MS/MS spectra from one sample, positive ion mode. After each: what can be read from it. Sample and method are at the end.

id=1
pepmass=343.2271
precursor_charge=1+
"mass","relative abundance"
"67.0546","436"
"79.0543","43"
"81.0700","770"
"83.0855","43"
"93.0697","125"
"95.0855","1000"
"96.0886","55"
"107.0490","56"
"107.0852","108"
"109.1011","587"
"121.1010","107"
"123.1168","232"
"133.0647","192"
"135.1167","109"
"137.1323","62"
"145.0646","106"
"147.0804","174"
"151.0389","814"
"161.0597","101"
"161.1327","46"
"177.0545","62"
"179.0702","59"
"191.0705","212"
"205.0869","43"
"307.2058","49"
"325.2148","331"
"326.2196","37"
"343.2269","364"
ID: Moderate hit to 2-Hydroxy-6-[(8Z,11Z)-8,11,14-pentadecatrien-1-yl]benzoic acid, C=CCC=CCC=CCCCCCCCc1cccc(O)c1C(=O)O; C22H30O3 as [M+H]+. The formula is firmer than the structure. Chain isomers are possible. Belongs to Benzene and substituted derivatives. Observed at 366 s.
Annotated peaks: m/z 79.0543 C6H7+; m/z 81.0700 C6H9+; m/z 93.0697 C7H9+; m/z 95.0855 C7H11+; m/z 107.0490 C7H7O+; m/z 107.0852 C8H11+; m/z 109.1011 C8H13+; m/z 121.1010 C9H13+; m/z 123.1168 C9H15+; m/z 133.0647 C9H9O+; m/z 135.1167 C10H15+; m/z 145.0646 C10H9O+; m/z 147.0804 C10H11O+; m/z 151.0389 C8H7O3+; m/z 161.0597 C10H9O2+; m/z 161.1327 C12H17+; m/z 177.0545 C10H9O3+; m/z 179.0702 C10H11O3+; m/z 191.0705 C11H11O3+; m/z 307.2058 C22H27O+ (loss of 2 H2O); m/z 325.2148 C22H29O2+ (loss of H2O); m/z 343.2269 precursor

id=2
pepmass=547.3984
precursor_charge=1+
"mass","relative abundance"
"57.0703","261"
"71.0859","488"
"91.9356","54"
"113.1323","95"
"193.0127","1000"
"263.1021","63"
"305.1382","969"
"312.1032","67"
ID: Ion formula C33H55O6+; adduct and structure open. Class: Benzene and substituted derivatives. Confidence 1.00. Observed at 611 s.
Annotated peaks: m/z 57.0703 C4H9+; m/z 71.0859 C5H11+; m/z 113.1323 C8H17+; m/z 193.0127 C9H5O5+; m/z 305.1382 C17H21O5+

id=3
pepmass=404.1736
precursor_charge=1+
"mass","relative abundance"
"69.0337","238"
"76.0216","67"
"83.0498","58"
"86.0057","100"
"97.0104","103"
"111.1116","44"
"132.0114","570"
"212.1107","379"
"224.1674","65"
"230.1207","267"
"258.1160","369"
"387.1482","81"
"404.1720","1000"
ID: Level 4: C18H30NO7S+. Observed at 187 s.
Annotated peaks: m/z 69.0337 C4H5O+; m/z 83.0498 C5H7O+; m/z 97.0104 C5H5S+; m/z 212.1107 C11H18NOS+; m/z 230.1207 C11H20NO2S+; m/z 258.1160 C12H20NO3S+; m/z 387.1482 C18H27O7S+ (loss of NH3); m/z 404.1720 precursor

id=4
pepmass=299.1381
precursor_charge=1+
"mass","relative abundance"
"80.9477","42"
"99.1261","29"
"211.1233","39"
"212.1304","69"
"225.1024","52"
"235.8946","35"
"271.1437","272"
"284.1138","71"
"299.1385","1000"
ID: Ion formula C17H19N2O3+; adduct and structure open. Confidence 0.97. Observed at 520 s.
Annotated peaks: m/z 211.1233 C14H15N2+ (loss of C3H4O3); m/z 212.1304 C14H16N2+•; m/z 225.1024 C14H13N2O+ (loss of C3H6O2); m/z 271.1437 C16H19N2O2+ (loss of CO); m/z 299.1385 precursor

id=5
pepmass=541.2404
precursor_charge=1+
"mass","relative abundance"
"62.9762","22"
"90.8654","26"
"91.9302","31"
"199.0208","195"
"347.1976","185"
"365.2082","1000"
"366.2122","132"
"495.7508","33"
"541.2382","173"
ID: Ion C28H38NaO9+, likely [M+Na]+ of C28H38O9; structure open. Confidence 0.97. Observed at 368 s.
Annotated peaks: m/z 199.0208 C6H8NaO6+; m/z 347.1976 C22H28NaO2+; m/z 365.2082 C22H30NaO3+; m/z 541.2382 precursor

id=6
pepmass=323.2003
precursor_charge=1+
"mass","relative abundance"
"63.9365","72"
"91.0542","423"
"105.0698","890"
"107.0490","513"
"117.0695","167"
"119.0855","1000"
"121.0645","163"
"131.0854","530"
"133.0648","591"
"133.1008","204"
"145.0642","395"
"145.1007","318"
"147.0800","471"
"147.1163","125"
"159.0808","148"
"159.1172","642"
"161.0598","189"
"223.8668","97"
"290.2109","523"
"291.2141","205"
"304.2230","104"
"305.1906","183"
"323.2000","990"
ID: Ion formula C22H27O2+; adduct and structure open. Confidence 0.99. Observed at 276 s.
Annotated peaks: m/z 91.0542 C7H7+; m/z 105.0698 C8H9+; m/z 107.0490 C7H7O+; m/z 117.0695 C9H9+; m/z 119.0855 C9H11+; m/z 121.0645 C8H9O+; m/z 131.0854 C10H11+; m/z 133.0648 C9H9O+; m/z 133.1008 C10H13+; m/z 145.0642 C10H9O+; m/z 145.1007 C11H13+; m/z 147.0800 C10H11O+; m/z 147.1163 C11H15+; m/z 159.0808 C11H11O+; m/z 159.1172 C12H15+; m/z 161.0598 C10H9O2+; m/z 305.1906 C22H25O+ (loss of H2O); m/z 323.2000 precursor

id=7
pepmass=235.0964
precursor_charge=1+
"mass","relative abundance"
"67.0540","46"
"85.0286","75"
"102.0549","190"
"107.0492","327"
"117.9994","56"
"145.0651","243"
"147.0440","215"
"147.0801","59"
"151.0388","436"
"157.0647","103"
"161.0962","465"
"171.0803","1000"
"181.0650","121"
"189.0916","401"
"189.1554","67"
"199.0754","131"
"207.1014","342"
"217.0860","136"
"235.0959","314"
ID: Ion C13H15O4+, likely [M+H]+ of C13H14O4; structure open. Confidence 0.89. Observed at 201 s.
Annotated peaks: m/z 67.0540 C5H7+; m/z 85.0286 C4H5O2+; m/z 107.0492 C7H7O+; m/z 145.0651 C10H9O+ (loss of C3H6O3); m/z 147.0440 C9H7O2+ (loss of C4H8O2); m/z 147.0801 C10H11O+ (loss of C3H4O3); m/z 151.0388 C8H7O3+ (loss of C5H8O); m/z 157.0647 C11H9O+ (loss of C2H6O3); m/z 161.0962 C11H13O+ (loss of C2H2O3); m/z 171.0803 C12H11O+ (loss of CH2O2 + H2O); m/z 181.0650 C13H9O+ (loss of 3 H2O); m/z 189.0916 C12H13O2+ (loss of CH2O2); m/z 199.0754 C13H11O2+ (loss of 2 H2O); m/z 207.1014 C12H15O3+ (loss of CO); m/z 217.0860 C13H13O3+ (loss of H2O); m/z 235.0959 precursor

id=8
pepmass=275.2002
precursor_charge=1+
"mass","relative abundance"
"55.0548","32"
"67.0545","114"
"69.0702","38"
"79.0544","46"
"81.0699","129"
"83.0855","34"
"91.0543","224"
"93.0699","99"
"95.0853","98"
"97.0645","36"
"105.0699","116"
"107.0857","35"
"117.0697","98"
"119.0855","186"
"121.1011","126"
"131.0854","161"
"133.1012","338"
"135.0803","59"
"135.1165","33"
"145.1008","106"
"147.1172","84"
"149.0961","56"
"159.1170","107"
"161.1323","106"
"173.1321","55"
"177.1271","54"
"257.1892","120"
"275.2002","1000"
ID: Ion formula C18H27O2+; adduct and structure open. Class: Fatty Acyls. Confidence 1.00. Observed at 355 s.
Annotated peaks: m/z 55.0548 C4H7+; m/z 67.0545 C5H7+; m/z 69.0702 C5H9+; m/z 79.0544 C6H7+; m/z 81.0699 C6H9+; m/z 83.0855 C6H11+; m/z 91.0543 C7H7+; m/z 93.0699 C7H9+; m/z 95.0853 C7H11+; m/z 97.0645 C6H9O+; m/z 105.0699 C8H9+; m/z 107.0857 C8H11+; m/z 117.0697 C9H9+; m/z 119.0855 C9H11+; m/z 121.1011 C9H13+; m/z 131.0854 C10H11+; m/z 133.1012 C10H13+; m/z 135.0803 C9H11O+; m/z 135.1165 C10H15+; m/z 145.1008 C11H13+; m/z 147.1172 C11H15+; m/z 149.0961 C10H13O+; m/z 159.1170 C12H15+; m/z 161.1323 C12H17+; m/z 173.1321 C13H17+; m/z 177.1271 C12H17O+ (loss of C6H10O); m/z 257.1892 C18H25O+ (loss of H2O); m/z 275.2002 precursor

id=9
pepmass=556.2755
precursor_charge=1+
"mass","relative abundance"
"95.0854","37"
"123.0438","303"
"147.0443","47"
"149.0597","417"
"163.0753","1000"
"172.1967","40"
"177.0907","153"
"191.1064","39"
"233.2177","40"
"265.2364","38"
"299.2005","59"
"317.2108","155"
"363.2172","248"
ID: Ion C27H42NO11+, likely [M+NH4]+ of C27H38O11; structure open. Confidence 0.90. Observed at 272 s.
Annotated peaks: m/z 123.0438 C7H7O2+; m/z 147.0443 C9H7O2+; m/z 149.0597 C9H9O2+; m/z 163.0753 C10H11O2+; m/z 177.0907 C11H13O2+; m/z 299.2005 C20H27O2+; m/z 317.2108 C20H29O3+; m/z 363.2172 C21H31O5+

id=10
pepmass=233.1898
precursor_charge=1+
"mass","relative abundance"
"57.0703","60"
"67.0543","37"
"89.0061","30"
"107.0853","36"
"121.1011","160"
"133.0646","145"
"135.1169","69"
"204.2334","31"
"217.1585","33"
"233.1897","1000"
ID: Ion formula C16H25O+; adduct and structure open. Confidence 1.00. Observed at 416 s.
Annotated peaks: m/z 57.0703 C4H9+; m/z 67.0543 C5H7+; m/z 107.0853 C8H11+; m/z 121.1011 C9H13+; m/z 133.0646 C9H9O+; m/z 135.1169 C10H15+ (loss of C6H10O); m/z 217.1585 C15H21O+ (loss of CH4); m/z 233.1897 precursor

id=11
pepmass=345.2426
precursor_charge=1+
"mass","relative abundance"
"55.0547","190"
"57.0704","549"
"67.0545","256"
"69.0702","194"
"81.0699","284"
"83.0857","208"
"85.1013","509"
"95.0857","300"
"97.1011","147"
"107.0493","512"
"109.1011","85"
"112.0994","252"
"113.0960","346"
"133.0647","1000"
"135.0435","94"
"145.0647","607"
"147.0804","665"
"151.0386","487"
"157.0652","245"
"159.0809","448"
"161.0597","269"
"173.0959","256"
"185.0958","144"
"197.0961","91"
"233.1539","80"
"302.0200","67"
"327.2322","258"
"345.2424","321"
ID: Ion formula C22H33O3+; adduct and structure open. Confidence 1.00. Observed at 300 s.
Annotated peaks: m/z 55.0547 C4H7+; m/z 57.0704 C4H9+; m/z 67.0545 C5H7+; m/z 69.0702 C5H9+; m/z 81.0699 C6H9+; m/z 83.0857 C6H11+; m/z 85.1013 C6H13+; m/z 95.0857 C7H11+; m/z 97.1011 C7H13+; m/z 107.0493 C7H7O+; m/z 109.1011 C8H13+; m/z 113.0960 C7H13O+; m/z 133.0647 C9H9O+; m/z 135.0435 C8H7O2+; m/z 145.0647 C10H9O+; m/z 147.0804 C10H11O+; m/z 151.0386 C8H7O3+; m/z 157.0652 C11H9O+; m/z 159.0809 C11H11O+; m/z 161.0597 C10H9O2+; m/z 173.0959 C12H13O+; m/z 185.0958 C13H13O+; m/z 233.1539 C15H21O2+; m/z 327.2322 C22H31O2+ (loss of H2O); m/z 345.2424 precursor

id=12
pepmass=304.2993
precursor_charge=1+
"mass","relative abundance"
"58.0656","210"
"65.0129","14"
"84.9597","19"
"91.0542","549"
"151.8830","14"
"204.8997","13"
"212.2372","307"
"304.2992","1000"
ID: Ion formula C21H38N+; adduct and structure open. Class: Benzene and substituted derivatives. Confidence 1.00. Observed at 374 s.
Annotated peaks: m/z 58.0656 C3H8N+; m/z 91.0542 C7H7+; m/z 212.2372 C14H30N+ (loss of C7H8); m/z 304.2992 precursor

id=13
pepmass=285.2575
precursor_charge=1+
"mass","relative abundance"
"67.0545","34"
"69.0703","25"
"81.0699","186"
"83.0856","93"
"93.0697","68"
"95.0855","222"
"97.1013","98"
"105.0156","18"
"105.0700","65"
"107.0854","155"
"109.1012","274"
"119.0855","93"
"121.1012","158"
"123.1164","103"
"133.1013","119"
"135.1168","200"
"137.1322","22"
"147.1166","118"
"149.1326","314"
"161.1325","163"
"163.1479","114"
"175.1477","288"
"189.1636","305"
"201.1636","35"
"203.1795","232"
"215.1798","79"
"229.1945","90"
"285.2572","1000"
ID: Ion formula C21H33+; adduct and structure open. Confidence 1.00. Observed at 287 s.
Candidates, with the chance of each: pregnanediol, CC(O)C1CCC2C3CCC4CC(O)CCC4(C)C3CCC12C as [M+H-2H2O]+ 0.30; C=C1CCC(=CC=C2CCCC3(C)C(C)CCC23)CC1C as [M+H]+ 0.06; bolasterone m, CC1CC2CC(O)CCC2(C)C2CCC3(C)C(CCC3(C)O)C12 as [M+H-2H2O]+ 0.03; something else 0.61
Annotated peaks: m/z 67.0545 C5H7+; m/z 69.0703 C5H9+; m/z 81.0699 C6H9+; m/z 83.0856 C6H11+; m/z 93.0697 C7H9+; m/z 95.0855 C7H11+; m/z 97.1013 C7H13+; m/z 105.0700 C8H9+; m/z 107.0854 C8H11+; m/z 109.1012 C8H13+; m/z 119.0855 C9H11+; m/z 121.1012 C9H13+; m/z 123.1164 C9H15+; m/z 133.1013 C10H13+; m/z 135.1168 C10H15+; m/z 137.1322 C10H17+; m/z 147.1166 C11H15+; m/z 149.1326 C11H17+; m/z 161.1325 C12H17+; m/z 163.1479 C12H19+; m/z 175.1477 C13H19+; m/z 189.1636 C14H21+ (loss of C7H12); m/z 201.1636 C15H21+ (loss of C6H12); m/z 203.1795 C15H23+ (loss of C6H10); m/z 215.1798 C16H23+ (loss of C5H10); m/z 229.1945 C17H25+ (loss of C4H8); m/z 285.2572 precursor

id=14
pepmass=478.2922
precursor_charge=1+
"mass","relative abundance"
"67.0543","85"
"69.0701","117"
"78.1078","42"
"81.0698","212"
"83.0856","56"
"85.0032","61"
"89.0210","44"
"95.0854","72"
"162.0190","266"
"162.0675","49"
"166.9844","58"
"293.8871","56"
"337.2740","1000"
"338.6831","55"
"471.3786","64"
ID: Lipid: LPE 18:2 (C23H44NO7P, [M+H]+). Double-bond position and branching are not determined. Observed at 352 s.
Annotated peaks: m/z 67.0543 C5H7+; m/z 69.0701 C5H9+; m/z 81.0698 C6H9+; m/z 83.0856 C6H11+; m/z 95.0854 C7H11+; m/z 337.2740 C21H37O3+

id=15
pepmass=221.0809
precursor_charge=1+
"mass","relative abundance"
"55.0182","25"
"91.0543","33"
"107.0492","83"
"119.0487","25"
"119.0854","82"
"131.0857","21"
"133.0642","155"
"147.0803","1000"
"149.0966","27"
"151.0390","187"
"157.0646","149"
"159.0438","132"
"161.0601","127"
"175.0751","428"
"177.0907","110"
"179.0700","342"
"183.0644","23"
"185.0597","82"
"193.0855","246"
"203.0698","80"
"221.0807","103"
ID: Ion formula C12H13O4+; adduct and structure open. Confidence 1.00. Observed at 183 s.
Annotated peaks: m/z 107.0492 C7H7O+; m/z 119.0854 C9H11+; m/z 133.0642 C9H9O+ (loss of C3H4O3); m/z 147.0803 C10H11O+ (loss of C2H2O3); m/z 151.0390 C8H7O3+ (loss of C4H6O); m/z 157.0646 C11H9O+ (loss of CH2O2 + H2O); m/z 159.0438 C10H7O2+ (loss of C2H6O2); m/z 161.0601 C10H9O2+ (loss of C2H4O2); m/z 175.0751 C11H11O2+ (loss of CH2O2); m/z 177.0907 C11H13O2+ (loss of CO2); m/z 179.0700 C10H11O3+ (loss of C2H2O); m/z 185.0597 C12H9O2+ (loss of 2 H2O); m/z 193.0855 C11H13O3+ (loss of CO); m/z 203.0698 C12H11O3+ (loss of H2O); m/z 221.0807 precursor

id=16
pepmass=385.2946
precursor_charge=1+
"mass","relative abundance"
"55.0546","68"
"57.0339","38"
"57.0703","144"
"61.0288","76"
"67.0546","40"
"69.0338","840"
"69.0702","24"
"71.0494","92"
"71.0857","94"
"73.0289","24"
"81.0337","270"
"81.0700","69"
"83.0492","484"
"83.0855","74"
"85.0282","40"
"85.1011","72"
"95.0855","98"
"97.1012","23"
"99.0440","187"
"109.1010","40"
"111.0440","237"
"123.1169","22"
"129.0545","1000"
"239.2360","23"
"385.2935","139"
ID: Ion formula C22H41O5+; adduct and structure open. Class: Fatty Acyls. Confidence 1.00. Observed at 440 s.
Annotated peaks: m/z 55.0546 C4H7+; m/z 57.0703 C4H9+; m/z 61.0288 C2H5O2+; m/z 67.0546 C5H7+; m/z 69.0338 C4H5O+; m/z 71.0494 C4H7O+; m/z 71.0857 C5H11+; m/z 81.0337 C5H5O+; m/z 81.0700 C6H9+; m/z 83.0492 C5H7O+; m/z 83.0855 C6H11+; m/z 85.0282 C4H5O2+; m/z 85.1011 C6H13+; m/z 95.0855 C7H11+; m/z 99.0440 C5H7O2+; m/z 111.0440 C6H7O2+; m/z 129.0545 C6H9O3+; m/z 385.2935 precursor

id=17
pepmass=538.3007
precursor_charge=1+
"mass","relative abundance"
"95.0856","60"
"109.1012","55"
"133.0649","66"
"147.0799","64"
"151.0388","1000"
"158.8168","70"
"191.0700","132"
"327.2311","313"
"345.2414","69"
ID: Ion C28H44NO9+, likely [M+NH4]+ of C28H40O9; structure open. Confidence 0.97. Observed at 385 s.
Annotated peaks: m/z 95.0856 C7H11+; m/z 109.1012 C8H13+; m/z 133.0649 C9H9O+; m/z 147.0799 C10H11O+; m/z 151.0388 C8H7O3+; m/z 191.0700 C11H11O3+; m/z 327.2311 C22H31O2+; m/z 345.2414 C22H33O3+

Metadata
Organism: Homo sapiens
MS platform: Q Exactive
Run details: time: Visit2; material: blood plasma; method: C18 positive mode Q Exactive; extract: methanol-water (4:1); sampling clock time: 5:20; clinical group: sleep deprivation
Study: ONR Primary - Human-Plasma
Keywords: GNPS, metabolomics, sleep, humans
